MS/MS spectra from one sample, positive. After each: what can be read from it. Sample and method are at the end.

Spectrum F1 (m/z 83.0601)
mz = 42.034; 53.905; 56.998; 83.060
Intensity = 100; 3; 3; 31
The ion is C4H7N2+. Observed at 762 s. CE 50.

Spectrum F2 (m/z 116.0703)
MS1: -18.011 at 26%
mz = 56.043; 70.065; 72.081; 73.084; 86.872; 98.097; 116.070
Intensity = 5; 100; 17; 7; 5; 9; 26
Peaks explained: 72.081 C4H10N+, 70.065 C4H8N+. C5H9NO2, seen as [M+H]+; assigned to Proline, O=C(O)C1CCCN1. Class: Carboxylic acids and derivatives. Observed at 762 s. CE 50.
Candidates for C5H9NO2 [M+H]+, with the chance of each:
- Proline, O=C(O)C1CCCN1, p=0.95
- none of these, p=0.05

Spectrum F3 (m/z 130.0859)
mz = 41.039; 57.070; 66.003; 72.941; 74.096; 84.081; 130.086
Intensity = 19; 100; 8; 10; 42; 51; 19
Peaks explained: 84.081 C5H10N+, 57.070 C4H9+. C6H12NO2+; most likely C6H11NO2 as [M+H]+. No structure assigned. Observed at 762 s. CE 50.
Candidates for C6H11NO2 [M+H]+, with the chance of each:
- Pipecolic acid, O=C(O)C1CCCCN1, p=0.21
- 2-imino-4-methylpentanoic acid, CC(C)CC(=N)C(=O)O, p=0.03
- none of these, p=0.76

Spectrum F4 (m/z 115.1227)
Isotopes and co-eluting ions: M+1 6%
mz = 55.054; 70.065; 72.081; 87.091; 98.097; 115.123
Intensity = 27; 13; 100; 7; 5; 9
Main product ions: 72.081 C4H10N+, 70.065 C4H8N+, 55.054 C4H7+. C6H15N2+; most likely C6H14N2 as [M+H]+. No structure assigned. Observed at 763 s. CE 50.
Candidates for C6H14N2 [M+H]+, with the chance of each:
- 2,4,5-trimethylimidazolidine, CC1NC(C)C(C)N1, p=0.05
- 2-methyl-1,3-diazepane, CC1NCCCCN1, p=0.04
- N'-ethenylbutane-1,4-diamine, C=CNCCCCN, p=0.04
- 2-(aziridin-1-yl)-2-methylpropan-1-amine, CC(C)(CN)N1CC1, p=0.03
- none of these, p=0.84

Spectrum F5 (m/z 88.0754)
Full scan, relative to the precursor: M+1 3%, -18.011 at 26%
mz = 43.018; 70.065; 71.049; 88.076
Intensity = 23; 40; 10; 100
The ion is C4H10NO+. Possibly formed in the source. Observed at 763 s. CE 50.

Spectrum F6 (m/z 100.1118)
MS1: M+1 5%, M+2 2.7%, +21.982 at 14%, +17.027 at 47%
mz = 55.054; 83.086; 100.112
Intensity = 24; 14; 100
Fragments: 83.086 C6H11+, 55.054 C4H7+. The ion is C6H14N+. Observed at 763 s. CE 50.

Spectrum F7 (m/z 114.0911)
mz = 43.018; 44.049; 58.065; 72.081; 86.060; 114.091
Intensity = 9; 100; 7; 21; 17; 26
The ion is C6H12NO+. Possibly formed in the source. Observed at 763 s. CE 50.

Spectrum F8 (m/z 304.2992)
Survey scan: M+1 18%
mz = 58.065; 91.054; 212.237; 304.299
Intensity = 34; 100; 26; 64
Peaks explained: 212.237 C14H30N+, 91.054 C7H7+, 58.065 C3H8N+. Benzododecinium, CCCCCCCCCCCC[N+](C)(C)Cc1ccccc1 or a close isomer (C21H38N, [M]+). Class: Benzene and substituted derivatives. Observed at 764 s. CE 50.
Candidates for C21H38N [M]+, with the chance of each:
- Benzododecinium, CCCCCCCCCCCC[N+](C)(C)Cc1ccccc1, p=0.97
- none of these, p=0.03

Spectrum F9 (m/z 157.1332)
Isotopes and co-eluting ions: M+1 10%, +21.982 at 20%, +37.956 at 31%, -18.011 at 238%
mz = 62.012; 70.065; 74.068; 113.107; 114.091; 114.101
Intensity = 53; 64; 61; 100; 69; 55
Main product ions: 114.091 C6H12NO+, 113.107 C6H13N2+, 70.065 C4H8N+. The ion is C8H17N2O+. Observed at 764 s. CE 50.

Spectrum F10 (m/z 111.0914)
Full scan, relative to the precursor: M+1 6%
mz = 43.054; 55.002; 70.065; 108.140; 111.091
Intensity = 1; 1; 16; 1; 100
The ion is C6H11N2+. Observed at 764 s. CE 50.

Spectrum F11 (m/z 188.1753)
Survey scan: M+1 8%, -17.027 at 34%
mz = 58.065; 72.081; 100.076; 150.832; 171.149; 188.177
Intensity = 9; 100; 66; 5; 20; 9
Main product ions: 100.076 C5H10NO+, 72.081 C4H10N+. C9H22N3O+; most likely C9H21N3O as [M+H]+. No structure assigned. Class: Carboximidic acids and derivatives. Observed at 764 s. CE 50.
Candidates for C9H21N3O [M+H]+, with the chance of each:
- N1-Acetylspermidine, CC(=O)NCCCNCCCCN, p=0.30
- none of these, p=0.70

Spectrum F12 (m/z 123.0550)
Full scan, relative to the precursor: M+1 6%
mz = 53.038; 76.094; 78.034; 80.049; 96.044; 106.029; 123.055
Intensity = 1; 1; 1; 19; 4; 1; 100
The precursor loses H3N (ammonia) to 106.029, CHN (hydrogen cyanide) to 96.044, CHNO (isocyanic acid) to 80.049. Putatively Nicotinamide (C6H6N2O, [M+H]+): c1ncccc1C(N)=O. Compound class: Pyridines and derivatives. Observed at 765 s. CE 50.

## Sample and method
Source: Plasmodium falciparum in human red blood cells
Instrument: Thermo Orbitrap Exploris 240
Strain: PfD7-GFP
Material: red blood cells
Treatment: vehicle (DMSO)
Time: 12 h
Health: infected
This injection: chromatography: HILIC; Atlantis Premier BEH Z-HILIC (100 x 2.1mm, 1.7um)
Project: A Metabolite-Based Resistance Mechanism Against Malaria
